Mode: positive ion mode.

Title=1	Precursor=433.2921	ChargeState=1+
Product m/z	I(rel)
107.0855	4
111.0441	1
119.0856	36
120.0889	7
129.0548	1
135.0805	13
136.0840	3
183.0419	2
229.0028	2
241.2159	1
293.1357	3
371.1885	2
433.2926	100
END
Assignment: Ion C24H42NaO5+, likely [M+Na]+ of C24H42O5; structure open. This ion alone may not settle the call. (p = 0.91). RT = 6.7 min.
Annotated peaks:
- 107.0855: C8H11+
- 119.0856: C9H11+
- 135.0805: C9H11O+
- 293.1357: C14H22NaO5+
- 433.2926: precursor

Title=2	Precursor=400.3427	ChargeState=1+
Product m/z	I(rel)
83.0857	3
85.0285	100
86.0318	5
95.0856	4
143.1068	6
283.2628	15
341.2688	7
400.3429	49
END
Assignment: [M+H]+ of CAR 16:0, C23H45NO4 (rule-based lipid annotation). Branching and the place of the chain on the backbone are not determined. RT = 6.7 min.
Annotated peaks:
- 85.0285: C4H5O2+
- 95.0856: C7H11+
- 143.1068: C8H15O2+
- 283.2628: C18H35O2+
- 341.2688: C20H37O4+
- 400.3429: precursor

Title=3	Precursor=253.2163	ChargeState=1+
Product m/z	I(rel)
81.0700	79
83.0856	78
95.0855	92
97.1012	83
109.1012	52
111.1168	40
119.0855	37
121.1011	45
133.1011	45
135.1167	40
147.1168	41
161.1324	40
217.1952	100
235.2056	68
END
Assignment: The ion is C16H29O2+. Class: Fatty Acyls. (p = 1.00). RT = 6.8 min.
Annotated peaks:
- 81.0700: C6H9+
- 83.0856: C6H11+
- 95.0855: C7H11+
- 97.1012: C7H13+
- 109.1012: C8H13+
- 111.1168: C8H15+
- 119.0855: C9H11+
- 133.1011: C10H13+
- 217.1952: C16H25+
- 235.2056: C16H27O+

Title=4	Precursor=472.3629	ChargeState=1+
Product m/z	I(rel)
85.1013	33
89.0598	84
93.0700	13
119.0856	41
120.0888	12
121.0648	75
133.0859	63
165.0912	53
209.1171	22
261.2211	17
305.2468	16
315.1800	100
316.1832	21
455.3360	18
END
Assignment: Ion C26H50NO6+, likely [M+NH4]+ of C26H46O6; structure open. Class: Benzene and substituted derivatives. (p = 0.95). RT = 6.8 min.
Annotated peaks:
- 85.1013: C6H13+
- 93.0700: C7H9+
- 119.0856: C9H11+
- 121.0648: C8H9O+
- 165.0912: C10H13O2+
- 209.1171: C12H17O3+
- 315.1800: C16H27O6+
- 455.3360: C26H47O6+
Possible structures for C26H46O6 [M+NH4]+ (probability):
- CCCCCCCC(C)(C)c1ccc(OCCOCCOCCOCCOCCO)cc1 (in silico) (0.07)
- CCCCCCCCCCc1ccc(OCCOCCOCCOCCOCCO)cc1 (in silico) (0.06)
- not listed (0.87)

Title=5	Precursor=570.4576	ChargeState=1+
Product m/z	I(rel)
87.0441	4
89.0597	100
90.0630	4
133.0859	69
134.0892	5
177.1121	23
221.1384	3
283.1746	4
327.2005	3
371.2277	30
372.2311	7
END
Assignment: Ion C29H64NO9+, likely [M+NH4]+ of C29H60O9; structure open. Class: Organooxygen compounds. (p = 0.96). RT = 6.8 min.
Annotated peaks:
- 89.0597: C4H9O2+
- 133.0859: C6H13O3+
- 177.1121: C8H17O4+
- 371.2277: C16H35O9+
Possible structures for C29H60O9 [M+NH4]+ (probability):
- CCCCCCCCCCCC(C)OCCOCCOCCOCCOCCOCCOCCOCCO (0.26)
- CCCCCCCCCCCCCOCCOCCOCCOCCOCCOCCOCCOCCO (0.14)
- CCCCCCCCCCC(CC)OCCOCCOCCOCCOCCOCCOCCOCCO (in silico) (0.04)
- CCCCCCC(CCCCCC)OCCOCCOCCOCCOCCOCCOCCOCCO (in silico) (0.03)
- not listed (0.53)

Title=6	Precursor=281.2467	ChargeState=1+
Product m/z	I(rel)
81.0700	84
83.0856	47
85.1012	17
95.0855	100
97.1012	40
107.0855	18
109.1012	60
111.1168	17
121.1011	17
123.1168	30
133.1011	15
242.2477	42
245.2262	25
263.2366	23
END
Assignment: The ion is C18H33O2+. Class: Fatty Acyls. (p = 1.00). RT = 6.8 min.
Annotated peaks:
- 81.0700: C6H9+
- 83.0856: C6H11+
- 85.1012: C6H13+
- 95.0855: C7H11+
- 97.1012: C7H13+
- 107.0855: C8H11+
- 109.1012: C8H13+
- 111.1168: C8H15+
- 133.1011: C10H13+
- 245.2262: C18H29+
- 263.2366: C18H31O+

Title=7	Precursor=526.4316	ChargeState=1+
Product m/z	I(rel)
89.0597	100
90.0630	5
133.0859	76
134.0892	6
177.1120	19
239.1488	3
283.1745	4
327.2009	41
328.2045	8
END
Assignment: Ion C27H60NO8+, likely [M+NH4]+ of C27H56O8; structure open. Class: Organooxygen compounds. (p = 0.99). RT = 6.8 min.
Annotated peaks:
- 283.1745: C12H27O7+
- 327.2009: C14H31O8+
Possible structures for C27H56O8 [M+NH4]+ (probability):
- CCCCCCCCCCCCCOCCOCCOCCOCCOCCOCCOCCO (0.19)
- CCCCCCCCCCCC(C)OCCOCCOCCOCCOCCOCCOCCO (in silico) (0.10)
- not listed (0.71)

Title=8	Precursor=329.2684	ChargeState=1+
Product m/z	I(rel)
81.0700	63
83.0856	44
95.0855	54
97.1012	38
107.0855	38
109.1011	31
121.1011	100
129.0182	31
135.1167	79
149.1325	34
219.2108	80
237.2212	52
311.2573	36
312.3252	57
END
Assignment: Ion C19H37O4+, likely [M+H]+ of C19H36O4; structure open. Class: Glycerolipids. (p = 0.98). RT = 6.8 min.
Annotated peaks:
- 81.0700: C6H9+
- 83.0856: C6H11+
- 95.0855: C7H11+
- 97.1012: C7H13+
- 107.0855: C8H11+
- 109.1011: C8H13+
- 149.1325: C11H17+
- 219.2108: C16H27+
- 237.2212: C16H29O+
- 311.2573: C19H35O3+

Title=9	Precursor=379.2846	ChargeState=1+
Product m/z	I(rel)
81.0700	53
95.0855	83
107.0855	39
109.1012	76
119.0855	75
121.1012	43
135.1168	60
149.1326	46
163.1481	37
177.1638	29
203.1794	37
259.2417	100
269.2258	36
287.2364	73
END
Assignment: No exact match. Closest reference: MG 18:3 ([M+H]+ 353.2686), shifted by +26.0157 (+C2H2). So [M+H]+ of C23H38O4. Suggests C2H2 more (two carbons and a double bond). The scaffold is a hypothesis. RT = 6.8 min.
Annotated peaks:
- 81.0700: C6H9+
- 95.0855: C7H11+
- 107.0855: C8H11+
- 109.1012: C8H13+
- 119.0855: C9H11+
- 149.1326: C11H17+
- 163.1481: C12H19+
- 177.1638: C13H21+
- 203.1794: C15H23+
- 259.2417: C19H31+
- 269.2258: C20H29+
- 287.2364: C20H31O+

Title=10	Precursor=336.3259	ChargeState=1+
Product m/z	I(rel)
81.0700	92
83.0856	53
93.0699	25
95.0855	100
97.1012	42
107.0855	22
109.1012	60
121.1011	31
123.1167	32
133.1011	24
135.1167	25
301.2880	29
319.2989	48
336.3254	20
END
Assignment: Ion C22H42NO+, likely [M+H]+ of C22H41NO; structure open. (p = 0.95). RT = 6.8 min.
Annotated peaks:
- 81.0700: C6H9+
- 83.0856: C6H11+
- 93.0699: C7H9+
- 95.0855: C7H11+
- 97.1012: C7H13+
- 107.0855: C8H11+
- 109.1012: C8H13+
- 133.1011: C10H13+
- 301.2880: C22H37+
- 319.2989: C22H39O+
- 336.3254: precursor

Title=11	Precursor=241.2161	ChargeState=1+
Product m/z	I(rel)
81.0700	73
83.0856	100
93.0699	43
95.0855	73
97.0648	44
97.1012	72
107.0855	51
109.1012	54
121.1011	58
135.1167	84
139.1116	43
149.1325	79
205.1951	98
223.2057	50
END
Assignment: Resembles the [M+H]+ spectrum of Lactobacillic acid (CCCCCCC1CC1CCCCCCCCCC(=O)O, m/z 297.2788); the precursor differs by -C4H8. Likely C15H28O2, observed as [M+H]+. RT = 6.9 min.
Annotated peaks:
- 81.0700: C6H9+
- 83.0856: C6H11+
- 93.0699: C7H9+
- 95.0855: C7H11+
- 97.0648: C6H9O+
- 97.1012: C7H13+
- 107.0855: C8H11+
- 109.1012: C8H13+
- 139.1116: C9H15O+
- 205.1951: C15H25+
- 223.2057: C15H27O+

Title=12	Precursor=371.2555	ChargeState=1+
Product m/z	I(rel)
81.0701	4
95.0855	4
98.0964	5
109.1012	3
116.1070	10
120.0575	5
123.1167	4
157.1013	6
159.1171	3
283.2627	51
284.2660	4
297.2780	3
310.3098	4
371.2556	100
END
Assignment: The ion is C22H36NaO3+. This ion alone may not settle the call. (p = 0.93). RT = 6.9 min.
Annotated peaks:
- 81.0701: C6H9+
- 95.0855: C7H11+
- 109.1012: C8H13+
- 157.1013: C12H13+
- 159.1171: C12H15+
- 283.2627: C18H35O2+
- 371.2556: precursor

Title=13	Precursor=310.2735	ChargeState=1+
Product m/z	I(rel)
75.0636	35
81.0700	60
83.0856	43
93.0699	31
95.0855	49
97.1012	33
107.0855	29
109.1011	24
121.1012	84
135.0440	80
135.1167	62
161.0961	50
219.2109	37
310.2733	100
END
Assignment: The ion is C19H36NO2+. (p = 1.00). RT = 6.9 min.
Annotated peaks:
- 81.0700: C6H9+
- 83.0856: C6H11+
- 93.0699: C7H9+
- 95.0855: C7H11+
- 97.1012: C7H13+
- 107.0855: C8H11+
- 109.1011: C8H13+
- 161.0961: C11H13O+
- 219.2109: C16H27+
- 310.2733: precursor

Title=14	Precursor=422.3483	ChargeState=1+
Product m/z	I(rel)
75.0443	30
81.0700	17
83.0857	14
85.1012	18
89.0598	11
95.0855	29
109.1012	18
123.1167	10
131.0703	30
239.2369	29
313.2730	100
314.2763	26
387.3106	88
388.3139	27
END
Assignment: Ion C22H48NO6+, likely [M+NH4]+ of C22H44O6; structure open. Class: Glycerolipids. (p = 0.98). RT = 6.9 min.
Annotated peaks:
- 75.0443: C3H7O2+
- 81.0700: C6H9+
- 83.0857: C6H11+
- 85.1012: C6H13+
- 95.0855: C7H11+
- 109.1012: C8H13+
- 131.0703: C6H11O3+
- 313.2730: C19H37O3+
- 387.3106: C22H43O5+
Possible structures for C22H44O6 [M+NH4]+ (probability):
- [3-(2,3-dihydroxypropoxy)-2-hydroxypropyl] hexadecanoate, CCCCCCCCCCCCCCCC(=O)OCC(O)COCC(O)CO (0.44)
- CC(C)CCCCCCCCCCCCC(=O)OCC(O)COCC(O)CO (0.05)
- [2-(2,3-dihydroxypropoxy)-3-hydroxypropyl] hexadecanoate, CCCCCCCCCCCCCCCC(=O)OCC(CO)OCC(O)CO (0.04)
- CCCCCCCCCCCCCCCC(=O)OC(CO)COCC(O)CO (in silico) (0.03)
- not listed (0.44)

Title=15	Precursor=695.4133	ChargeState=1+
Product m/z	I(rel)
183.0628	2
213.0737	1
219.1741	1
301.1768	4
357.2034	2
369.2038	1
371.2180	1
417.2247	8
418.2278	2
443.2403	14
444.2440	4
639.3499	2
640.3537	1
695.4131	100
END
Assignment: Ion C39H60NaO9+, likely [M+Na]+ of C39H60O9; structure open. Class: Benzene and substituted derivatives. (p = 0.95). RT = 6.9 min.
Annotated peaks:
- 183.0628: C7H12NaO4+
- 213.0737: C8H14NaO5+
- 219.1741: C15H23O+
- 301.1768: C17H26NaO3+
- 357.2034: C20H30NaO4+
- 371.2180: C21H32NaO4+
- 639.3499: C35H52NaO9+
- 695.4131: precursor

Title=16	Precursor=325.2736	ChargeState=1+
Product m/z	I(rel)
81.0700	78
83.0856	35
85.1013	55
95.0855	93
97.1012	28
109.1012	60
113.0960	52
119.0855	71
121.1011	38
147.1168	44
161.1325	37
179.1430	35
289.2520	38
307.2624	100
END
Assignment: The ion is C20H37O3+. (p = 0.96). RT = 6.9 min.
Annotated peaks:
- 81.0700: C6H9+
- 83.0856: C6H11+
- 85.1013: C6H13+
- 95.0855: C7H11+
- 97.1012: C7H13+
- 109.1012: C8H13+
- 113.0960: C7H13O+
- 119.0855: C9H11+
- 147.1168: C11H15+
- 161.1325: C12H17+
- 179.1430: C12H19O+
- 289.2520: C20H33O+
- 307.2624: C20H35O2+

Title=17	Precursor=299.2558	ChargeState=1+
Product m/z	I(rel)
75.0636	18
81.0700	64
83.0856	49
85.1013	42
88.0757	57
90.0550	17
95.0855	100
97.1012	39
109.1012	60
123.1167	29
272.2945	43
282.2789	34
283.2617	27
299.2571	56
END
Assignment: The ion is C18H35O3+. (p = 1.00). RT = 6.9 min.
Annotated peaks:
- 81.0700: C6H9+
- 83.0856: C6H11+
- 85.1013: C6H13+
- 95.0855: C7H11+
- 97.1012: C7H13+
- 109.1012: C8H13+
- 299.2571: precursor

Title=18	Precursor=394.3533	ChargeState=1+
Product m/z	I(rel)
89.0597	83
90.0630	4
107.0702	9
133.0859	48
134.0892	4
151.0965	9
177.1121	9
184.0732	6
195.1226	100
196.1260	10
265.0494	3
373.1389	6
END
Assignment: Ion C21H48NO5+, likely [M+NH4]+ of C21H44O5; structure open. Class: Organooxygen compounds. (p = 0.98). RT = 6.9 min.
Annotated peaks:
- 107.0702: C4H11O3+
- 151.0965: C6H15O4+
- 195.1226: C8H19O5+
Possible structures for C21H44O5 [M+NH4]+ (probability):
- 2-[2-[2-(2-tridecoxyethoxy)ethoxy]ethoxy]ethanol, CCCCCCCCCCCCCOCCOCCOCCOCCO (0.13)
- 2-[2-[2-(2-tridecan-7-yloxyethoxy)ethoxy]ethoxy]ethanol, CCCCCCC(CCCCCC)OCCOCCOCCOCCO (0.06)
- CCCCCCCCCCCC(C)OCCOCCOCCOCCO (in silico) (0.04)
- not listed (0.77)

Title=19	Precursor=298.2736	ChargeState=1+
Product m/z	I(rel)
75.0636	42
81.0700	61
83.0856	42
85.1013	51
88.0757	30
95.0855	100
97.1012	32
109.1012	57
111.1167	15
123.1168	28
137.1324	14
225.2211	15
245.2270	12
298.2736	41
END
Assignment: The ion is C18H36NO2+. Class: Fatty Acyls. (p = 1.00). RT = 7.0 min.
Annotated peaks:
- 81.0700: C6H9+
- 83.0856: C6H11+
- 85.1013: C6H13+
- 88.0757: C4H10NO+
- 95.0855: C7H11+
- 97.1012: C7H13+
- 109.1012: C8H13+
- 111.1167: C8H15+
- 137.1324: C10H17+
- 225.2211: C15H29O+
- 245.2270: C18H29+
- 298.2736: precursor
Possible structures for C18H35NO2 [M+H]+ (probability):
- CCCCCCCCCC(=O)CCCCCCCC(N)=O (in silico) (0.17)
- 8-(3-octyloxiran-2-yl)octanamide, CCCCCCCCC1OC1CCCCCCCC(N)=O (0.04)
- not listed (0.79)

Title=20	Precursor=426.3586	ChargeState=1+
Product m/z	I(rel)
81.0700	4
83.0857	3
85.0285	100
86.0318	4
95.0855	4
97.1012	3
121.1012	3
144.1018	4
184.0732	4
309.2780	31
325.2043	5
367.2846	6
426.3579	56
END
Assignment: acylcarnitine; CAR 18:1; C25H47NO4; [M+H]+. RT = 7.0 min.
Annotated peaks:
- 85.0285: C4H5O2+
- 95.0855: C7H11+
- 309.2780: C20H37O2+
- 367.2846: C22H39O4+
- 426.3579: precursor

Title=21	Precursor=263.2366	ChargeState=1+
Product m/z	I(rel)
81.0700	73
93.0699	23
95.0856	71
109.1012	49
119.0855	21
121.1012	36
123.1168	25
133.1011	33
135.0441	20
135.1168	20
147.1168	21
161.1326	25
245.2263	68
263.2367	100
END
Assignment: The ion is C18H31O+. Class: Fatty Acyls. (p = 1.00). RT = 7.0 min.
Annotated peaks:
- 81.0700: C6H9+
- 93.0699: C7H9+
- 95.0856: C7H11+
- 109.1012: C8H13+
- 119.0855: C9H11+
- 133.1011: C10H13+
- 147.1168: C11H15+
- 161.1326: C12H17+
- 245.2263: C18H29+
- 263.2367: precursor

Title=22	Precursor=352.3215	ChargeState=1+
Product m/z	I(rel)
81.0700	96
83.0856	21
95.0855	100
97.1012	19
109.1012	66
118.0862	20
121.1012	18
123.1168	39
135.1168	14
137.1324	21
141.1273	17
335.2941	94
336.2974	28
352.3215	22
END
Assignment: The ion is C22H42NO2+. (p = 1.00). RT = 7.0 min.
Annotated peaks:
- 81.0700: C6H9+
- 83.0856: C6H11+
- 95.0855: C7H11+
- 97.1012: C7H13+
- 109.1012: C8H13+
- 137.1324: C10H17+
- 141.1273: C9H17O+
- 335.2941: C22H39O2+
- 352.3215: precursor

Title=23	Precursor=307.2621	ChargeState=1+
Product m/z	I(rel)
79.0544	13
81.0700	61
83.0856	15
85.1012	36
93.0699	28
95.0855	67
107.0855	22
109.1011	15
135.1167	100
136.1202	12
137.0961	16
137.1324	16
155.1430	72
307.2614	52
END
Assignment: The ion is C20H35O2+. (p = 0.98). RT = 7.0 min.
Annotated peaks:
- 79.0544: C6H7+
- 81.0700: C6H9+
- 83.0856: C6H11+
- 85.1012: C6H13+
- 93.0699: C7H9+
- 95.0855: C7H11+
- 107.0855: C8H11+
- 109.1011: C8H13+
- 137.0961: C9H13O+
- 137.1324: C10H17+
- 155.1430: C10H19O+
- 307.2614: precursor

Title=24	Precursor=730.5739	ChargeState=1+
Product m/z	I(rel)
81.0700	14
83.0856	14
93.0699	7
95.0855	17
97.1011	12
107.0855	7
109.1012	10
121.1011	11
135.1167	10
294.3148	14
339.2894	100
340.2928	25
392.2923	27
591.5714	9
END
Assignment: The ion is C41H81NO7P+. Class: Glycerophospholipids. (p = 0.99). RT = 7.1 min.
Annotated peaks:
- 81.0700: C6H9+
- 83.0856: C6H11+
- 93.0699: C7H9+
- 95.0855: C7H11+
- 97.1011: C7H13+
- 107.0855: C8H11+
- 109.1012: C8H13+
- 294.3148: C20H40N+
- 339.2894: C21H39O3+
- 392.2923: C20H43NO4P+
- 591.5714: C39H75O3+

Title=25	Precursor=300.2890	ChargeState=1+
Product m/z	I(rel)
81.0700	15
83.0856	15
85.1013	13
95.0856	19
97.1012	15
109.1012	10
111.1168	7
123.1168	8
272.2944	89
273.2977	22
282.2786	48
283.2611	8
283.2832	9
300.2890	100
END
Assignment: The ion is C18H38NO2+. (p = 1.00). RT = 7.1 min.
Annotated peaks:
- 81.0700: C6H9+
- 83.0856: C6H11+
- 85.1013: C6H13+
- 95.0856: C7H11+
- 97.1012: C7H13+
- 109.1012: C8H13+
- 111.1168: C8H15+
- 272.2944: C17H38NO+
- 282.2786: C18H36NO+
- 300.2890: precursor

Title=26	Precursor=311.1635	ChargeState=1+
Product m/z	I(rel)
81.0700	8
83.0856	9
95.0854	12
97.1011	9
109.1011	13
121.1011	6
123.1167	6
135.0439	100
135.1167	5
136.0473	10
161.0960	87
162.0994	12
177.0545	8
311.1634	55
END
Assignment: Formula C20H22O3, ion [M+H]+. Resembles Avobenzone (COc1ccc(C(=O)CC(=O)c2ccc(C(C)(C)C)cc2)cc1) but not peak for peak; possibly an isomer. Belongs to Linear 1,3-diarylpropanoids. RT = 7.1 min.
Annotated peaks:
- 95.0854: C7H11+
- 97.1011: C7H13+
- 109.1011: C8H13+
- 135.0439: C8H7O2+
- 161.0960: C11H13O+
- 177.0545: C10H9O3+
- 311.1634: precursor

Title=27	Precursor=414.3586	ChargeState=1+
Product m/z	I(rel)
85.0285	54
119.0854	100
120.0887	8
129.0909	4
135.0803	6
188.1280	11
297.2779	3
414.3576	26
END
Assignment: [M+H]+ of CAR 17:0, C24H47NO4 (rule-based lipid annotation). The spectrum gives chain length, not branching or attachment site. RT = 7.1 min.
Annotated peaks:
- 85.0285: C4H5O2+
- 119.0854: C9H11+
- 135.0803: C9H11O+
- 188.1280: C9H18NO3+
- 414.3576: precursor

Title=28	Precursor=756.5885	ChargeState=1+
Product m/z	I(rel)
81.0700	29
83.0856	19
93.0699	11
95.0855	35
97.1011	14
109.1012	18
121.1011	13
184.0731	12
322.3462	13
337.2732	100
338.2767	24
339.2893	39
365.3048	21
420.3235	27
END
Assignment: Ion C43H83NO7P+, likely [M+H]+ of C43H82NO7P; structure open. Class: Glycerophospholipids. (p = 0.98). RT = 7.1 min.
Annotated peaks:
- 81.0700: C6H9+
- 83.0856: C6H11+
- 93.0699: C7H9+
- 95.0855: C7H11+
- 97.1011: C7H13+
- 109.1012: C8H13+
- 184.0731: C5H15NO4P+
- 322.3462: C22H44N+
- 337.2732: C21H37O3+
- 339.2893: C21H39O3+
- 365.3048: C23H41O3+
- 420.3235: C22H47NO4P+

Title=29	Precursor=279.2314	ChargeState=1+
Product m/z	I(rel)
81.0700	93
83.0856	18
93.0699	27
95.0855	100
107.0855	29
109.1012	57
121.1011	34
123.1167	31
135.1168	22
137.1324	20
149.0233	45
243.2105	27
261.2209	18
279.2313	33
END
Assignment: The ion is C18H31O2+. May be an in-source fragment. (p = 1.00). RT = 7.1 min.
Annotated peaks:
- 81.0700: C6H9+
- 83.0856: C6H11+
- 93.0699: C7H9+
- 95.0855: C7H11+
- 107.0855: C8H11+
- 109.1012: C8H13+
- 137.1324: C10H17+
- 243.2105: C18H27+
- 261.2209: C18H29O+
- 279.2313: precursor

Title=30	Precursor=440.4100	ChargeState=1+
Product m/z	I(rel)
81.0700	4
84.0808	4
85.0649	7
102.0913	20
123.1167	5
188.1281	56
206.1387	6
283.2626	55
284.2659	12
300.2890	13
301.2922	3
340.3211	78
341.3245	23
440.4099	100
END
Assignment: Ion C27H54NO3+, likely [M+H]+ of C27H53NO3; structure open. (p = 0.91). RT = 7.1 min.
Annotated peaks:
- 81.0700: C6H9+
- 84.0808: C5H10N+
- 85.0649: C5H9O+
- 102.0913: C5H12NO+
- 188.1281: C9H18NO3+
- 283.2626: C18H35O2+
- 300.2890: C18H38NO2+
- 340.3211: C21H42NO2+
- 440.4099: precursor
Possible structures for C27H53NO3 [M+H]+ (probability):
- CCCCCCCCCCCCCCCC(=O)OCCN1C(C)(C)CC(O)CC1(C)C (in silico) (0.20)
- not listed (0.80)

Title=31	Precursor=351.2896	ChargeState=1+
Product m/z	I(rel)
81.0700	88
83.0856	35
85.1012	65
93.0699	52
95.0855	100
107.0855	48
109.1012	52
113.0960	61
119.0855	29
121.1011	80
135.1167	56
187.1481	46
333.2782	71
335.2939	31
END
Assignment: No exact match. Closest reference: FA 20:2 ([M+H]+ 309.2788), shifted by +42.0106 (+C2H2O). That gives C22H38O3 ([M+H]+). The link is tentative. RT = 7.1 min.
Annotated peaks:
- 81.0700: C6H9+
- 83.0856: C6H11+
- 85.1012: C6H13+
- 93.0699: C7H9+
- 95.0855: C7H11+
- 107.0855: C8H11+
- 109.1012: C8H13+
- 119.0855: C9H11+
- 333.2782: C22H37O2+

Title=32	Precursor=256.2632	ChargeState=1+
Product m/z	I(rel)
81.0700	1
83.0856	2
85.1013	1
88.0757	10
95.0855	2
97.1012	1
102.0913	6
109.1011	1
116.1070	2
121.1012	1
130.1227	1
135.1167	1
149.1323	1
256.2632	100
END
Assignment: C16H33NO, [M+H]+: Palmitamide or an isomer (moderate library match). CCCCCCCCCCCCCCCC(N)=O Shorthand FA 16:0 amide. Branching and double-bond position are not determined by this spectrum. (Fatty Acyls). RT = 7.1 min.
Annotated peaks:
- 81.0700: C6H9+
- 83.0856: C6H11+
- 85.1013: C6H13+
- 88.0757: C4H10NO+
- 95.0855: C7H11+
- 97.1012: C7H13+
- 102.0913: C5H12NO+
- 109.1011: C8H13+
- 116.1070: C6H14NO+
- 130.1227: C7H16NO+
- 256.2632: precursor

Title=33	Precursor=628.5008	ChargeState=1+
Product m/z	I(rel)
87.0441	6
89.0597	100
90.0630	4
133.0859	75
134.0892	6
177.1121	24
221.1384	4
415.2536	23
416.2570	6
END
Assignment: Ion C32H70NO10+, likely [M+NH4]+ of C32H66O10; structure open. Class: Organooxygen compounds. (p = 0.93). RT = 7.1 min.
Annotated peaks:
- 87.0441: C4H7O2+
- 89.0597: C4H9O2+
- 133.0859: C6H13O3+
- 177.1121: C8H17O4+
- 415.2536: C18H39O10+
Possible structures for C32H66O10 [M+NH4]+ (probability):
- CCCCCCCCCCCCCCOCCOCCOCCOCCOCCOCCOCCOCCOCCO (0.50)
- not listed (0.50)

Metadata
The study covers: Homo sapiens, Propionibacterium acnes
Mass spectrometer: Q Exactive
Preparation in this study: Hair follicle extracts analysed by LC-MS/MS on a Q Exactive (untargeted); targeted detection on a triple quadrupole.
Data set: hair follicles propimycin detection
Tags: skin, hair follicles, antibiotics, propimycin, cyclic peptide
